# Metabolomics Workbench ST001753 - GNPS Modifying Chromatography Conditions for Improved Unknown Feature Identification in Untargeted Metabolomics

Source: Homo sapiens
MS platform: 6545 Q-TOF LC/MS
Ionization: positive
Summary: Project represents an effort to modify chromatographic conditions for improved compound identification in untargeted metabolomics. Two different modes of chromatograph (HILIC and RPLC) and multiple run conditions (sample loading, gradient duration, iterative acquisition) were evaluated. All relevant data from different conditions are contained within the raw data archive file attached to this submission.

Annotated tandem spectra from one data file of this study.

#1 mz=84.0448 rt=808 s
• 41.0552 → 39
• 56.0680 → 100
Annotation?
Unknown.

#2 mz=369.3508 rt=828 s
• 71.0874 → 27
• 81.0699 → 48 [C6H9+]
• 83.0851 → 43 [C6H11+]
• 93.0684 → 31 [C7H9+]
• 95.0855 → 65 [C7H11+]
• 97.1009 → 39 [C7H13+]
• 109.1013 → 69 [C8H13+]
• 110.0717 → 30
• 135.1177 → 36 [C10H15+]
• 147.1177 → 45 [C11H15+]
• 161.1319 → 68 [C12H17+]
• 175.1464 → 31 [C13H19+]
• 203.1787 → 26 [C15H23+]
• 369.3500 → 100 [C27H45+ precursor]
Identity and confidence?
The ion is best explained as C27H45+.

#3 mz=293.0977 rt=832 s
• 60.0455 → 4 [C2H6NO+]
• 86.0587 → 5 [C4H8NO+]
• 88.0396 → 19 [C3H6NO2+]
• 102.0554 → 5 [C4H8NO2+]
• 114.0557 → 8 [C5H8NO2+]
• 132.0651 → 100 [C5H10NO3+]
• 160.0593 → 61 [C6H10NO4+]
Best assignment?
Best structure, with high confidence: EDTA, O=C(O)CN(CCN(CC(=O)O)CC(=O)O)CC(=O)O (C10H16N2O8, [M+H]+). Likely class: Carboxylic acids and derivatives.
Candidates for C10H16N2O8 [M+H]+, with the chance of each: EDTA, O=C(O)CN(CCN(CC(=O)O)CC(=O)O)CC(=O)O (0.90) | none of these (0.10)

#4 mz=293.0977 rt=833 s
• 42.0339 → 5 [C2H4N+]
• 56.0492 → 6 [C3H6N+]
• 84.0807 → 10 [C5H10N+]
• 86.0589 → 17 [C4H8NO+]
• 86.0970 → 6 [C5H12N+]
• 88.0388 → 19 [C3H6NO2+]
• 91.0530 → 5 [C7H7+]
• 102.0554 → 5 [C4H8NO2+]
• 114.0549 → 22 [C5H8NO2+]
• 115.0849 → 5
• 132.0651 → 78 [C5H10NO3+]
• 160.0597 → 100 [C6H10NO4+]
• 247.1093 → 4
Which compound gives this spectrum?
Best structure, with high confidence: EDTA, O=C(O)CN(CCN(CC(=O)O)CC(=O)O)CC(=O)O (C10H16N2O8, [M+H]+).
Candidates for C10H16N2O8 [M+H]+, with the chance of each: EDTA, O=C(O)CN(CCN(CC(=O)O)CC(=O)O)CC(=O)O (0.90) | none of these (0.10)

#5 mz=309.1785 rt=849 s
• 56.0498 → 29 [C3H6N+]
• 72.0812 → 58 [C4H10N+]
• 74.0605 → 16 [C3H8NO+]
• 98.0959 → 31 [C6H12N+]
• 116.1069 → 100 [C6H14NO+]
• 190.0851 → 12 [C11H12NO2+]
• 232.0939 → 10
• 291.1684 → 16 [C16H23N2O3+ loss of H2O]
• 309.1786 → 46 [C16H25N2O4+ precursor]
Best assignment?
[M+H]+ of Diacetolol (C16H24N2O4); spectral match. CC(=O)Nc1ccc(OCC(O)CNC(C)C)c(C(C)=O)c1 A positional isomer or stereoisomer could give the same spectrum.

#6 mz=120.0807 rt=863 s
• 42.0343 → 6 [C2H4N+ loss of C6H6]
• 47.0390 → 6
• 55.9346 → 21
• 58.0658 → 6
• 62.9816 → 5
• 65.0397 → 10 [C5H5+ loss of C3H5N]
• 77.0392 → 71 [C6H5+ loss of C2H5N]
• 78.9299 → 5
• 80.0494 → 5 [C5H6N+ loss of C3H4]
• 91.0542 → 20 [C7H7+ loss of CH3N]
• 92.0495 → 9 [C6H6N+ loss of C2H4]
• 103.0545 → 100 [C8H7+ loss of NH3]
• 118.0635 → 4
• 120.0803 → 20 [C8H10N+ precursor]
Annotation?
Ion formula C8H10N+; adduct and structure open.

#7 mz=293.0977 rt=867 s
• 42.0342 → 5 [C2H4N+]
• 60.0459 → 5
• 72.0796 → 4 [C4H10N+]
• 86.0586 → 12 [C4H8NO+]
• 88.0393 → 9 [C3H6NO2+]
• 114.0554 → 32 [C5H8NO2+]
• 132.0652 → 100 [C5H10NO3+]
• 160.0292 → 4
• 160.0595 → 87 [C6H10NO4+]
• 202.8907 → 4
• 202.9984 → 5
• 214.1420 → 7
• 275.1334 → 5
Best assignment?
Best structure, with high confidence: EDTA, O=C(O)CN(CCN(CC(=O)O)CC(=O)O)CC(=O)O (C10H16N2O8, [M+H]+).
Candidates for C10H16N2O8 [M+H]+, with the chance of each: EDTA, O=C(O)CN(CCN(CC(=O)O)CC(=O)O)CC(=O)O (0.90) | none of these (0.10)

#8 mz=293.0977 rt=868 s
• 74.0611 → 9 [C3H8NO+]
• 75.0269 → 7
• 86.0608 → 15 [C4H8NO+]
• 88.0389 → 10 [C3H6NO2+]
• 104.0685 → 4
• 114.0550 → 10 [C5H8NO2+]
• 132.0647 → 100 [C5H10NO3+]
• 144.0999 → 6
• 160.0600 → 96 [C6H10NO4+]
• 212.0923 → 4
• 247.1047 → 5
• 293.0937 → 4
What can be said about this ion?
Level 2: EDTA | C10H16N2O8 | [M+H]+ | O=C(O)CN(CCN(CC(=O)O)CC(=O)O)CC(=O)O

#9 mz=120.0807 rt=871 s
• 55.9354 → 19
• 58.0657 → 7
• 60.0716 → 8
• 65.0378 → 6 [C5H5+ loss of C3H5N]
• 74.9276 → 6
• 77.0387 → 47 [C6H5+ loss of C2H5N]
• 91.0540 → 14 [C7H7+ loss of CH3N]
• 93.0694 → 22 [C7H9+ loss of HCN]
• 103.0544 → 100 [C8H7+ loss of NH3]
• 105.0554 → 5
• 120.0812 → 10 [C8H10N+ precursor]
Identity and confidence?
Ion formula C8H10N+; adduct and structure open.

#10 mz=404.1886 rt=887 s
• 70.0645 → 10 [C4H8N+]
• 110.0717 → 7 [C5H8N3+]
• 116.0694 → 10 [C5H10NO2+]
• 129.1119 → 8
• 158.0902 → 11
• 175.1171 → 22
• 213.0850 → 6
• 271.1471 → 6
• 272.1329 → 22 [C10H18N5O4+]
• 289.1598 → 90 [C10H21N6O4+]
• 290.1628 → 10
• 370.1314 → 11
• 387.1608 → 6 [C14H23N6O7+ loss of NH3]
• 404.1879 → 100 [C14H26N7O7+ precursor]
What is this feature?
C14H26N7O7+; most likely C14H25N7O7 as [M+H]+. No structure assigned.
Candidates for C14H25N7O7 [M+H]+, with the chance of each: Asp-Asn-Arg, NC(=O)CC(NC(=O)C(N)CC(=O)O)C(=O)NC(CCCN=C(N)N)C(=O)O (0.52) | none of these (0.48)

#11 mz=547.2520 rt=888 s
• 110.0710 → 49 [C5H8N3+]
• 136.0731 → 9
• 228.1124 → 4 [C13H14N3O+]
• 273.1329 → 42
• 279.0954 → 10
• 301.1274 → 92
• 302.1339 → 5 [C12H20N3O6+]
• 398.1428 → 10
• 410.1905 → 6 [C19H28N3O7+]
• 416.1537 → 8 [C19H22N5O6+]
• 434.1656 → 5 [C19H24N5O7+]
• 517.2831 → 4
• 529.2404 → 4 [C25H33N6O7+ loss of H2O]
• 547.2492 → 100 [C25H35N6O8+ precursor]
Identity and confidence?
C25H35N6O8+; most likely C25H34N6O8 as [M+H]+. No structure assigned.
Candidates for C25H34N6O8 [M+H]+, with the chance of each: CCC(C)C(NC(=O)C(CC(=O)O)NC(=O)C(Cc1ccc(O)cc1)NC(=O)C(N)Cc1cnc[nH]1)C(=O)O (in silico) (0.11) | CC(C)CC(NC(=O)C(CC(=O)O)NC(=O)C(Cc1ccc(O)cc1)NC(=O)C(N)Cc1cnc[nH]1)C(=O)O (in silico) (0.10) | none of these (0.79)

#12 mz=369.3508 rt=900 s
• 57.0708 → 23 [C4H9+]
• 69.0690 → 23 [C5H9+]
• 81.0695 → 47 [C6H9+]
• 95.0854 → 50 [C7H11+]
• 109.1006 → 42 [C8H13+]
• 121.0998 → 21 [C9H13+]
• 123.1167 → 47 [C9H15+]
• 135.1178 → 39 [C10H15+]
• 147.1156 → 81 [C11H15+]
• 149.1300 → 29
• 161.1311 → 55 [C12H17+]
• 243.2046 → 22
• 259.2423 → 30 [C19H31+]
• 369.3503 → 100 [C27H45+ precursor]
What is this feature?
Ion formula C27H45+; adduct and structure open.

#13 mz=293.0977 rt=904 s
• 60.0453 → 9 [C2H6NO+]
• 74.0614 → 6
• 86.0600 → 13 [C4H8NO+]
• 88.0394 → 21 [C3H6NO2+]
• 93.0674 → 5
• 114.0550 → 12 [C5H8NO2+]
• 116.0730 → 4
• 132.0649 → 100 [C5H10NO3+]
• 136.0754 → 7 [C8H10NO+]
• 160.0597 → 75 [C6H10NO4+]
• 161.0614 → 6
• 205.1302 → 5
• 213.0183 → 5
• 219.0811 → 6
Annotation?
Best structure, with high confidence: EDTA, O=C(O)CN(CCN(CC(=O)O)CC(=O)O)CC(=O)O (C10H16N2O8, [M+H]+). Likely class: Carboxylic acids and derivatives.
Candidates for C10H16N2O8 [M+H]+, with the chance of each: EDTA, O=C(O)CN(CCN(CC(=O)O)CC(=O)O)CC(=O)O (0.91) | none of these (0.09)

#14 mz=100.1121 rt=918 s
• 41.0392 → 30 [C3H5+ loss of C3H9N]
• 44.0133 → 7
• 44.0502 → 74 [C2H6N+ loss of C4H8]
• 53.0392 → 5 [C4H5+ loss of C2H9N]
• 55.0547 → 100 [C4H7+ loss of C2H7N]
• 55.9346 → 23
• 58.0295 → 11
• 71.9292 → 49
• 72.9375 → 48
• 83.0857 → 13 [C6H11+ loss of NH3]
• 100.1108 → 4 [C6H14N+ precursor]
What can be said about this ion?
C6H14N+; most likely C6H13N as [M+H]+. No structure assigned.
Candidates for C6H13N [M+H]+, with the chance of each: CC1CCCCN1 (0.23) | 4-Methylpiperidine, CC1CCNCC1 (0.06) | Hexamethyleneimine, C1CCCNCC1 (0.05) | Cyclohexylamine, NC1CCCCC1 (0.05) | none of these (0.61)

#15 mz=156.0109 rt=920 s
• 65.0390 → 100 [C5H5+ loss of CHNO2S]
• 80.0499 → 18 [C5H6N+ loss of CO2S]
• 92.0494 → 72 [C6H6N+ loss of O2S]
• 108.0446 → 33 [C6H6NO+ loss of OS]
What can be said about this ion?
Ion formula C6H6NO2S+; adduct and structure open. Likely class: Benzene and substituted derivatives.

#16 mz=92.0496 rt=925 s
• 41.0389 → 4
• 64.0180 → 6 [C4H2N+ loss of C2H4]
• 65.0386 → 100 [C5H5+ loss of HCN]
• 66.0348 → 26 [C4H4N+ loss of C2H2]
• 92.0499 → 21 [C6H6N+ precursor]
Identity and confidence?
Ion formula C6H6N+; adduct and structure open.

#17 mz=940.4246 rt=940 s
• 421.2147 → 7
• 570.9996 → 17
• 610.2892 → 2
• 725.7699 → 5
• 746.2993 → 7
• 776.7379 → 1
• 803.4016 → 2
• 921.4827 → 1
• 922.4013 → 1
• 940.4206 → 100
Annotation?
Not annotated.

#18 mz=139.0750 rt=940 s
• 41.0391 → 8 [C3H5+ loss of C5H6O2]
• 43.0184 → 100 [C2H3O+ loss of C6H8O]
• 43.0544 → 4 [C3H7+ loss of C5H4O2]
• 55.0544 → 37 [C4H7+ loss of C4H4O2]
• 63.9420 → 4
• 67.0549 → 38 [C5H7+ loss of C3H4O2]
• 68.0571 → 5
• 91.0535 → 20 [C7H7+ loss of CH4O2]
• 92.9685 → 5
• 93.0688 → 5 [C7H9+ loss of CH2O2]
• 95.0724 → 5
• 96.0763 → 4
• 96.9359 → 5
• 98.0499 → 5
What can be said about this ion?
Ion formula C8H11O2+; adduct and structure open.

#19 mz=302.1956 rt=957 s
• 44.0506 → 5 [C2H6N+]
• 60.0815 → 12 [C3H10N+]
• 81.0702 → 50 [C6H9+]
• 85.0280 → 14 [C4H5O2+]
• 99.0807 → 100 [C6H11O+]
• 144.1005 → 8 [C7H14NO2+]
• 243.1220 → 5 [C12H19O5+ loss of C3H9N]
• 302.1959 → 22 [C15H28NO5+ precursor]
Identity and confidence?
C15H28NO5+; most likely C15H27NO5 as [M+H]+. No structure assigned.
Candidates for C15H27NO5 [M+H]+, with the chance of each: CC1CCCC(CC(=O)OC(CC(=O)[O-])C[N+](C)(C)C)O1 (in silico) (0.12) | CCC1CCC(CC(=O)OC(CC(=O)[O-])C[N+](C)(C)C)O1 (in silico) (0.03) | none of these (0.85)

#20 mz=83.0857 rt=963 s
• 40.9707 → 4
• 41.0390 → 79 [C3H5+ loss of C3H6]
• 43.0553 → 23 [C3H7+ loss of C3H4]
• 53.0389 → 23 [C4H5+ loss of C2H6]
• 53.9399 → 26
• 55.0550 → 100 [C4H7+ loss of C2H4]
• 56.0494 → 28
Which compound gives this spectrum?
Ion formula C6H11+; adduct and structure open.
